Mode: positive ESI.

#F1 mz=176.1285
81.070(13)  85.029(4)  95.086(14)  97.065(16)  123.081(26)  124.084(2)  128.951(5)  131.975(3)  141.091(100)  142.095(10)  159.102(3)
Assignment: Ion C8H18NO3+, likely [M+NH4]+ of C8H14O3; structure open. Estimated probability 0.94. Eluted at 94 s.
Ranked candidates for C8H14O3 [M+NH4]+: 5-ethyl-5-[(1R)-1-hydroxyethyl]oxolan-2-one, CCC1(C(C)O)CCC(=O)O1 0.05 | 4-ethyl-5-oxohexanoic acid, CCC(CCC(=O)O)C(C)=O 0.05 | 6-(1-hydroxyethyl)-5-methyloxan-2-one, CC(O)C1OC(=O)CCC1C 0.04 | none of these 0.86
Fragment ions: 141.091: C8H13O2+ | 123.081: C8H11O+ | 97.065: C6H9O+ | 95.086: C7H11+ | 85.029: C4H5O2+ | 81.070: C6H9+

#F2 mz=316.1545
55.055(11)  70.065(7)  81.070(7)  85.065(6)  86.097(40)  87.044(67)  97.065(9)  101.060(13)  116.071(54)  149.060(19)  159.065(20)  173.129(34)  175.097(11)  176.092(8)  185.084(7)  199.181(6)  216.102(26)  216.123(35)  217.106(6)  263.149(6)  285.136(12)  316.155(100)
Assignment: Composition C18H22NO4+; not identified further. Estimated probability 0.91. Eluted at 108 s.
Fragment ions: 316.155: C18H22NO4+ (precursor) | 285.136: C17H19NO3+• | 216.123: C10H18NO4+ | 216.102: C13H14NO2+ | 185.084: C12H11NO+• | 176.092: C7H14NO4+ | 175.097: C8H15O4+ | 159.065: C7H11O4+ | 149.060: C9H9O2+ | 116.071: C5H10NO2+ | 101.060: C5H9O2+ | 97.065: C6H9O+ | 87.044: C4H7O2+ | 86.097: C5H12N+ | 85.065: C5H9O+ | 81.070: C6H9+ | 70.065: C4H8N+ | 55.055: C4H7+

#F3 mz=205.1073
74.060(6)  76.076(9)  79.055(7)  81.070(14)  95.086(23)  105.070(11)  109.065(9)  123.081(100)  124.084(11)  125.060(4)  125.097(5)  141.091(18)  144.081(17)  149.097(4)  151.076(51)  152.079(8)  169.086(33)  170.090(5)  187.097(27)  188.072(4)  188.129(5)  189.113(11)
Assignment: Composition C9H17O5+; not identified further. Estimated probability 1.00. Eluted at 111 s.
Fragment ions: 187.097: C9H15O4+ | 169.086: C9H13O3+ | 151.076: C9H11O2+ | 141.091: C8H13O2+ | 125.097: C8H13O+ | 125.060: C7H9O2+ | 123.081: C8H11O+ | 109.065: C7H9O+ | 105.070: C8H9+ | 95.086: C7H11+ | 81.070: C6H9+ | 79.055: C6H7+

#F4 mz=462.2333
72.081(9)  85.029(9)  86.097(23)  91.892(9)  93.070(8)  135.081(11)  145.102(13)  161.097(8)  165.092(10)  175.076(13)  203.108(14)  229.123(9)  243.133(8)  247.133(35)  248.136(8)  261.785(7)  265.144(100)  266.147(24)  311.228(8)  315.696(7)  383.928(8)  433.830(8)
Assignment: Composition C21H36NO10+; not identified further. Class: Prenol lipids. Estimated probability 0.97. Eluted at 116 s.
Fragment ions: 265.144: C15H21O4+ | 247.133: C15H19O3+ | 229.123: C15H17O2+ | 203.108: C13H15O2+ | 175.076: C11H11O2+ | 165.092: C10H13O2+ | 145.102: C11H13+ | 135.081: C9H11O+ | 93.070: C7H9+ | 85.029: C4H5O2+

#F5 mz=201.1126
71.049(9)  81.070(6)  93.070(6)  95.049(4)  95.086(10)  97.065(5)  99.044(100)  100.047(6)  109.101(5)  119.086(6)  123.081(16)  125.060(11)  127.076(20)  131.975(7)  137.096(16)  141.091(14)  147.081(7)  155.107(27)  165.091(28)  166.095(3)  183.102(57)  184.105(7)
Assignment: Composition C10H17O4+; not identified further. Estimated probability 1.00. Eluted at 104 s.
Fragment ions: 183.102: C10H15O3+ | 165.091: C10H13O2+ | 155.107: C9H15O2+ | 147.081: C10H11O+ | 141.091: C8H13O2+ | 137.096: C9H13O+ | 127.076: C7H11O2+ | 125.060: C7H9O2+ | 123.081: C8H11O+ | 119.086: C9H11+ | 109.101: C8H13+ | 99.044: C5H7O2+ | 97.065: C6H9O+ | 95.086: C7H11+ | 93.070: C7H9+ | 81.070: C6H9+ | 71.049: C4H7O+

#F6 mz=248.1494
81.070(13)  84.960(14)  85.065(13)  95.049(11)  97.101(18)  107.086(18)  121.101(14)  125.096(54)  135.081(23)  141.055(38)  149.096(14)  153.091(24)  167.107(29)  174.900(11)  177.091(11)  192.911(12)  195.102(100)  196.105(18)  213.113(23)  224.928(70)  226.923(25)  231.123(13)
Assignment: Ion C11H22NO5+, likely [M+NH4]+ of C11H18O5; structure open. Estimated probability 0.99. Eluted at 88 s.
Fragment ions: 231.123: C11H19O5+ | 213.113: C11H17O4+ | 195.102: C11H15O3+ | 177.091: C11H13O2+ | 167.107: C10H15O2+ | 153.091: C9H13O2+ | 149.096: C10H13O+ | 135.081: C9H11O+ | 125.096: C8H13O+ | 121.101: C9H13+ | 107.086: C8H11+ | 97.101: C7H13+ | 95.049: C6H7O+ | 85.065: C5H9O+ | 81.070: C6H9+

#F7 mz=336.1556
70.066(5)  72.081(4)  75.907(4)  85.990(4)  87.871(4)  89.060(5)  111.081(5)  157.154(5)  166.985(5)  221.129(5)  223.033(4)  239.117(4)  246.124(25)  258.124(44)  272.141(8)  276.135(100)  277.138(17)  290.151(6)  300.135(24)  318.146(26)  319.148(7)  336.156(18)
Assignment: Ion C16H22N3O5+, likely [M+H]+ of C16H21N3O5; structure open. Estimated probability 0.93. Eluted at 90 s.
Fragment ions: 336.156: C16H22N3O5+ (precursor) | 318.146: C16H20N3O4+ | 300.135: C16H18N3O3+ | 290.151: C15H20N3O3+ | 276.135: C14H18N3O3+ | 272.141: C15H18N3O2+ | 258.124: C14H16N3O2+ | 246.124: C13H16N3O2+ | 239.117: C15H15N2O+ | 221.129: C12H17N2O2+ | 111.081: C7H11O+ | 89.060: C4H9O2+ | 72.081: C4H10N+ | 70.066: C4H8N+

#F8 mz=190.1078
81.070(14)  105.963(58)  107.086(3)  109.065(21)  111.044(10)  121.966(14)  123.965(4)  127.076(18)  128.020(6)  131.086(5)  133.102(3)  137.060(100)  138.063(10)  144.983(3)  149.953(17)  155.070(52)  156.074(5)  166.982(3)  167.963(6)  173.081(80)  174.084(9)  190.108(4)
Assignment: Ion C8H16NO4+, likely [M+NH4]+ of C8H12O4; structure open. Estimated probability 0.93. Eluted at 97 s.
Fragment ions: 190.108: C8H16NO4+ (precursor) | 173.081: C8H13O4+ | 155.070: C8H11O3+ | 137.060: C8H9O2+ | 127.076: C7H11O2+ | 111.044: C6H7O2+ | 109.065: C7H9O+ | 81.070: C6H9+

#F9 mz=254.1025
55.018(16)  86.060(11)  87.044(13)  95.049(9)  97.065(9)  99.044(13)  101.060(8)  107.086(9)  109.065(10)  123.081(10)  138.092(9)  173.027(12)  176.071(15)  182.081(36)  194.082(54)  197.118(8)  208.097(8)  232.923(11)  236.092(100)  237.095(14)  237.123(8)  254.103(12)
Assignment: Ion C12H16NO5+, likely [M+H]+ of C12H15NO5; structure open. Estimated probability 0.94. Eluted at 114 s.
Fragment ions: 254.103: C12H16NO5+ (precursor) | 236.092: C12H14NO4+ | 208.097: C11H14NO3+ | 194.082: C10H12NO3+ | 182.081: C9H12NO3+ | 176.071: C10H10NO2+ | 138.092: C8H12NO+ | 123.081: C8H11O+ | 109.065: C7H9O+ | 107.086: C8H11+ | 101.060: C5H9O2+ | 99.044: C5H7O2+ | 97.065: C6H9O+ | 95.049: C6H7O+ | 87.044: C4H7O2+ | 86.060: C4H8NO+ | 55.018: C3H3O+

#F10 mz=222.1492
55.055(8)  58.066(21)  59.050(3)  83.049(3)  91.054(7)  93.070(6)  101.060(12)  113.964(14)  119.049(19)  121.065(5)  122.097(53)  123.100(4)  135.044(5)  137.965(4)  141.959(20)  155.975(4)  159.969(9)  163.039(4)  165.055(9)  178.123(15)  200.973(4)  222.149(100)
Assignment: Composition C13H20NO2+; not identified further. Estimated probability 0.93. Eluted at 94 s.
Fragment ions: 222.149: C13H20NO2+ (precursor) | 178.123: C11H16NO+ | 135.044: C8H7O2+ | 122.097: C8H12N+ | 121.065: C8H9O+ | 119.049: C8H7O+ | 101.060: C5H9O2+ | 93.070: C7H9+ | 91.054: C7H7+ | 83.049: C5H7O+ | 59.050: C3H7O+ | 58.066: C3H8N+ | 55.055: C4H7+

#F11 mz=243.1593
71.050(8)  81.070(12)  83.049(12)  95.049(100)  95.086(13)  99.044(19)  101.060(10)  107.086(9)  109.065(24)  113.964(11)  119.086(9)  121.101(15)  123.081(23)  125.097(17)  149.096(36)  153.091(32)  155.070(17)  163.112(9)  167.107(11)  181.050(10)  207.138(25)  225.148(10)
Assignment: Ion C13H23O4+, likely [M+H]+ of C13H22O4; structure open. Estimated probability 0.89. Eluted at 92 s.
Fragment ions: 225.148: C13H21O3+ | 207.138: C13H19O2+ | 167.107: C10H15O2+ | 163.112: C11H15O+ | 155.070: C8H11O3+ | 153.091: C9H13O2+ | 149.096: C10H13O+ | 125.097: C8H13O+ | 123.081: C8H11O+ | 121.101: C9H13+ | 119.086: C9H11+ | 109.065: C7H9O+ | 107.086: C8H11+ | 101.060: C5H9O2+ | 99.044: C5H7O2+ | 95.086: C7H11+ | 95.049: C6H7O+ | 83.049: C5H7O+ | 81.070: C6H9+ | 71.050: C4H7O+

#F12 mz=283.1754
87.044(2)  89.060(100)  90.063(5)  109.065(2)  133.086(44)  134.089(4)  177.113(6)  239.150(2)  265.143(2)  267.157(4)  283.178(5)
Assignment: [M+H]+ of Hexaethylene glycol (C12H26O7); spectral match. OCCOCCOCCOCCOCCOCCO. Compound class: Organic oxygen compounds > Organooxygen compounds. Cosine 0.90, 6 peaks. Eluted at 118 s.
Fragment ions: 283.178: C12H27O7+ (precursor) | 239.150: C10H23O6+ | 177.113: C8H17O4+ | 133.086: C6H13O3+ | 89.060: C4H9O2+ | 87.044: C4H7O2+

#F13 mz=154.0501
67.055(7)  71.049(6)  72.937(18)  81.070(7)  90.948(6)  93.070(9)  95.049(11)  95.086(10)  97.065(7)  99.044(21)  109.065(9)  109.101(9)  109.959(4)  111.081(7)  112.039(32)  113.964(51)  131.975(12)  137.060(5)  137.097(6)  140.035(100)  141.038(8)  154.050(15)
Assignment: Ion C7H8NO3+, likely [M+H]+ of C7H7NO3; structure open. Estimated probability 0.94. Eluted at 110 s.
Ranked candidates for C7H7NO3 [M+H]+: methyl 5-hydroxypyridine-2-carboxylate, COC(=O)c1ccc(O)cn1 0.07 | methyl 3-hydroxypyridine-2-carboxylate, COC(=O)c1ncccc1O 0.05 | none of these 0.88
Fragment ions: 154.050: C7H8NO3+ (precursor) | 140.035: C6H6NO3+ | 112.039: C5H6NO2+ | 99.044: C5H7O2+ | 95.049: C6H7O+ | 71.049: C4H7O+ | 67.055: C5H7+

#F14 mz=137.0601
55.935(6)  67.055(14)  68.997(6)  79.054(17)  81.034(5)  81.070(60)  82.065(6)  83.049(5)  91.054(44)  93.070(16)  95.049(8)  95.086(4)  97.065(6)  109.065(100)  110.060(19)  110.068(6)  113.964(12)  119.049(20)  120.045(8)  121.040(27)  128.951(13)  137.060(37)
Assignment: Composition C8H9O2+; not identified further. Estimated probability 0.90. Eluted at 92 s.
Fragment ions: 137.060: C8H9O2+ (precursor) | 119.049: C8H7O+ | 109.065: C7H9O+ | 95.049: C6H7O+ | 93.070: C7H9+ | 91.054: C7H7+ | 83.049: C5H7O+ | 81.070: C6H9+ | 81.034: C5H5O+ | 79.054: C6H7+ | 68.997: C3HO2+ | 67.055: C5H7+

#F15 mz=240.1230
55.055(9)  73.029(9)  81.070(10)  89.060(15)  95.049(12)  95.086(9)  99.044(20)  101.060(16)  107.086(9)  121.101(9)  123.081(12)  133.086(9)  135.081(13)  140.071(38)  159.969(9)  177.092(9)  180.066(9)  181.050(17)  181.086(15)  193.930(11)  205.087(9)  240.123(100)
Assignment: Composition C12H18NO4+; not identified further. Estimated probability 0.93. Eluted at 89 s.
Fragment ions: 240.123: C12H18NO4+ (precursor) | 205.087: C12H13O3+ | 181.086: C10H13O3+ | 181.050: C9H9O4+ | 180.066: C9H10NO3+ | 177.092: C11H13O2+ | 135.081: C9H11O+ | 133.086: C6H13O3+ | 123.081: C8H11O+ | 121.101: C9H13+ | 107.086: C8H11+ | 101.060: C5H9O2+ | 99.044: C5H7O2+ | 95.086: C7H11+ | 95.049: C6H7O+ | 89.060: C4H9O2+ | 81.070: C6H9+ | 73.029: C3H5O2+ | 55.055: C4H7+

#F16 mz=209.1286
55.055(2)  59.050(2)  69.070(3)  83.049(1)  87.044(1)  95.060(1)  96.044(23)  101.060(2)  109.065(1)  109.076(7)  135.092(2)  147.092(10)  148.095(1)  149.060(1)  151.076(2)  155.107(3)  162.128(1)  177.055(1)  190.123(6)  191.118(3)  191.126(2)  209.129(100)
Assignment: Composition C11H17N2O2+; not identified further. Estimated probability 0.94. Eluted at 87 s.
Fragment ions: 209.129: C11H17N2O2+ (precursor) | 191.118: C11H15N2O+ | 155.107: C9H15O2+ | 151.076: C9H11O2+ | 149.060: C9H9O2+ | 147.092: C9H11N2+ | 135.092: C8H11N2+ | 109.076: C6H9N2+ | 109.065: C7H9O+ | 101.060: C5H9O2+ | 96.044: C5H6NO+ | 95.060: C5H7N2+ | 87.044: C4H7O2+ | 83.049: C5H7O+ | 69.070: C5H9+ | 59.050: C3H7O+ | 55.055: C4H7+

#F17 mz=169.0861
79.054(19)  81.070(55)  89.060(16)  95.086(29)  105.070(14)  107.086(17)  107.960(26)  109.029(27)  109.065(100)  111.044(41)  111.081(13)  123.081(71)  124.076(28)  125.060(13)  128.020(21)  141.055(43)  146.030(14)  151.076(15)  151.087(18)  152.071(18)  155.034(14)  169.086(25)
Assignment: Composition C9H13O3+; not identified further. Estimated probability 1.00. Eluted at 107 s.
Fragment ions: 169.086: C9H13O3+ (precursor) | 151.076: C9H11O2+ | 141.055: C7H9O3+ | 125.060: C7H9O2+ | 123.081: C8H11O+ | 111.081: C7H11O+ | 111.044: C6H7O2+ | 109.065: C7H9O+ | 109.029: C6H5O2+ | 107.086: C8H11+ | 105.070: C8H9+ | 95.086: C7H11+ | 89.060: C4H9O2+ | 81.070: C6H9+ | 79.054: C6H7+

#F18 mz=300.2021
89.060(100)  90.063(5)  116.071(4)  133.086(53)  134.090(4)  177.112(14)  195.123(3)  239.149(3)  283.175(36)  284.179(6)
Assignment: [M+NH4]+ of C12H26O7: Hexaethylene glycol, OCCOCCOCCOCCOCCOCCO. Class: Organooxygen compounds. Estimated probability 0.94. Eluted at 118 s.
Ranked candidates for C12H26O7 [M+NH4]+: Hexaethylene glycol, OCCOCCOCCOCCOCCOCCO 0.94 | none of these 0.06
Fragment ions: 283.175: C12H27O7+ | 133.086: C6H13O3+ | 89.060: C4H9O2+

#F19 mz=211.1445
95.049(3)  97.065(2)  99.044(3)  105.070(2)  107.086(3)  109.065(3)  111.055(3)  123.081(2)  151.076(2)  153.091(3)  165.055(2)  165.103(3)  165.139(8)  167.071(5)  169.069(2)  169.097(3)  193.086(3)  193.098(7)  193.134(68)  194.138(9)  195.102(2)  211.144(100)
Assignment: Composition C11H19N2O2+; not identified further. Estimated probability 1.00. Eluted at 117 s.
Fragment ions: 211.144: C11H19N2O2+ (precursor) | 193.134: C11H17N2O+ | 169.097: C8H13N2O2+ | 165.139: C10H17N2+ | 165.103: C9H13N2O+ | 153.091: C9H13O2+ | 109.065: C7H9O+ | 99.044: C5H7O2+

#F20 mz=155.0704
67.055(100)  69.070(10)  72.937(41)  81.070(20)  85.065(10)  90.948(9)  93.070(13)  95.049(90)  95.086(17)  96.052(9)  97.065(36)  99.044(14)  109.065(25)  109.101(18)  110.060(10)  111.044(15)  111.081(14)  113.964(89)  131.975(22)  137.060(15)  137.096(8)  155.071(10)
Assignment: Composition C8H11O3+; not identified further. Estimated probability 1.00. Eluted at 90 s.
Fragment ions: 155.071: C8H11O3+ (precursor) | 137.060: C8H9O2+ | 111.081: C7H11O+ | 111.044: C6H7O2+ | 109.065: C7H9O+ | 99.044: C5H7O2+ | 97.065: C6H9O+ | 95.049: C6H7O+ | 93.070: C7H9+ | 85.065: C5H9O+ | 81.070: C6H9+ | 69.070: C5H9+ | 67.055: C5H7+

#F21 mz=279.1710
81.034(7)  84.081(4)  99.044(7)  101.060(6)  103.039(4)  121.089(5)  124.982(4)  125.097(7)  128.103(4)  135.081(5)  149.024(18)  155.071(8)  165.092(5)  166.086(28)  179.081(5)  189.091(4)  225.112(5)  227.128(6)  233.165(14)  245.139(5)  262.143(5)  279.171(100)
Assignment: Ion C15H23N2O3+, likely [M+H]+ of C15H22N2O3; structure open. Estimated probability 0.72. Eluted at 112 s.
Ranked candidates for C15H22N2O3 [M+H]+: H-Leu-Phe-OH, CC(C)CC(N)C(=O)NC(Cc1ccccc1)C(=O)O 0.07 | H-Ile-Phe, CCC(C)C(N)C(=O)NC(Cc1ccccc1)C(=O)O 0.04 | none of these 0.89
Fragment ions: 279.171: C15H23N2O3+ (precursor) | 233.165: C14H21N2O+ | 189.091: C12H13O2+ | 179.081: C9H11N2O2+ | 166.086: C9H12NO2+ | 165.092: C10H13O2+ | 155.071: C8H11O3+ | 149.024: C8H5O3+ | 135.081: C9H11O+ | 125.097: C8H13O+ | 121.089: C8H11N+• | 103.039: C4H7O3+ | 101.060: C5H9O2+ | 99.044: C5H7O2+ | 84.081: C5H10N+ | 81.034: C5H5O+

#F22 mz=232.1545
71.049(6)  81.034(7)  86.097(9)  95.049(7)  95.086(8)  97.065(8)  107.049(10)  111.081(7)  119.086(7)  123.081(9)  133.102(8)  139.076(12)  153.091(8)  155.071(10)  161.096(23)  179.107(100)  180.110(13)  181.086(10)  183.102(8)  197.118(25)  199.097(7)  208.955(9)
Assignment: Composition C11H22NO4+; not identified further. Estimated probability 1.00. Eluted at 114 s.
Fragment ions: 197.118: C11H17O3+ | 183.102: C10H15O3+ | 179.107: C11H15O2+ | 161.096: C11H13O+ | 155.071: C8H11O3+ | 153.091: C9H13O2+ | 139.076: C8H11O2+ | 133.102: C10H13+ | 123.081: C8H11O+ | 119.086: C9H11+ | 111.081: C7H11O+ | 107.049: C7H7O+ | 97.065: C6H9O+ | 95.086: C7H11+ | 95.049: C6H7O+ | 81.034: C5H5O+ | 71.049: C4H7O+

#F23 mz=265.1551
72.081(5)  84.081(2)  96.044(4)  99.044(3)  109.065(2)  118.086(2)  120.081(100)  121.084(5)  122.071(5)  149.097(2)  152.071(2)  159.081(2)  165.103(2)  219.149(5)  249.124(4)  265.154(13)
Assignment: [M+H]+, C14H20N2O3, CC(C)C(NC(=O)C(N)Cc1ccccc1)C(=O)O, Phenylalanylvaline [level 2]. (Organic acids and derivatives > Carboxylic acids and derivatives). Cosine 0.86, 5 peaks. Eluted at 104 s.
Fragment ions: 265.154: C14H21N2O3+ (precursor) | 219.149: C13H19N2O+ | 120.081: C8H10N+ phenylalanine immonium | 118.086: C5H12NO2+ | 72.081: C4H10N+ valine immonium

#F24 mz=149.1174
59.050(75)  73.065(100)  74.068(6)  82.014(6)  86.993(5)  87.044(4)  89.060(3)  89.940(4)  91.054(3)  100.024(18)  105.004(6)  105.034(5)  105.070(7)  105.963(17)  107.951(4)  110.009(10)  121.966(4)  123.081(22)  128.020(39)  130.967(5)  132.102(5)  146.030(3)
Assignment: Ion C7H17O3+, likely [M+H]+ of C7H16O3; structure open. Class: Organooxygen compounds. Estimated probability 0.97. Eluted at 111 s.
Fragment ions: 73.065: C4H9O+ | 59.050: C3H7O+

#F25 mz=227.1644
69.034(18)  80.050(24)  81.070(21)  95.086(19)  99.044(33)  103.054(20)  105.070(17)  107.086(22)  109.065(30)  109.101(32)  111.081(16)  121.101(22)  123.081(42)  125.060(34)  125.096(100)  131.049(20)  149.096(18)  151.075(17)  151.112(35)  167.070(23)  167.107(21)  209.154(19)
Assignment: Composition C13H23O3+; not identified further. Estimated probability 1.00. Eluted at 119 s.
Fragment ions: 209.154: C13H21O2+ | 167.107: C10H15O2+ | 151.112: C10H15O+ | 149.096: C10H13O+ | 125.096: C8H13O+ | 125.060: C7H9O2+ | 123.081: C8H11O+ | 121.101: C9H13+ | 111.081: C7H11O+ | 109.101: C8H13+ | 109.065: C7H9O+ | 107.086: C8H11+ | 105.070: C8H9+ | 103.054: C8H7+ | 99.044: C5H7O2+ | 95.086: C7H11+ | 81.070: C6H9+ | 69.034: C4H5O+

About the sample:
Sample origin: Homo sapiens
Mass spectrometer: Q Exactive
Study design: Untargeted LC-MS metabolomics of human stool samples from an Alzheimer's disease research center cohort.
Material: stool
Dataset: U19 Stanford ADRC Samples
MassIVE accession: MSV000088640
